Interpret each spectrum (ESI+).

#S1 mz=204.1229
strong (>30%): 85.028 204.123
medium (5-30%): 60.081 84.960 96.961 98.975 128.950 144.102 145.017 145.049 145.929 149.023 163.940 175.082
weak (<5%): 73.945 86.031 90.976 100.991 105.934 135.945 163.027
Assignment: The ion is C9H18NO4+. RT 1.1 min.
Peaks:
204.123 precursor
145.049 C6H9O4+
144.102 C7H14NO2+
85.028 C4H5O2+
60.081 C3H10N+
Possible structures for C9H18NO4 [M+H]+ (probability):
Acetylcarnitine, CC(=O)OC(CC(=O)O)C[N+](C)(C)C (30%)
not listed (70%)

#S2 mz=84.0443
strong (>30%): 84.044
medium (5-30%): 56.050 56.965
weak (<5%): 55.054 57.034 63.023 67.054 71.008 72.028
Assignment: The ion is C4H6NO+. Possibly formed in the source. RT 1.3 min.
Peaks:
84.044 precursor
57.034 C3H5O+
56.050 C3H6N+

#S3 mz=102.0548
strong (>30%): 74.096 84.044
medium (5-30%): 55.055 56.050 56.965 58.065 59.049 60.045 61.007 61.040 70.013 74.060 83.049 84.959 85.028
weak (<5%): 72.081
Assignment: The ion is C4H8NO2+. Possibly formed in the source. RT 1.4 min.
Peaks:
85.028 C4H5O2+
84.044 C4H6NO+
74.060 C3H8NO+
60.045 C2H6NO+
59.049 C3H7O+
58.065 C3H8N+
56.050 C3H6N+

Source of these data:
The study covers: Aspergillaceae sp., Meruliaceae sp.
Instrument: Q Exactive Plus
This injection: extract: ethanol swab extract; material: surface swab of wetted wood coupon (microbial growth); method: reverse phase LC-MS/MS, Q Exactive Plus
Data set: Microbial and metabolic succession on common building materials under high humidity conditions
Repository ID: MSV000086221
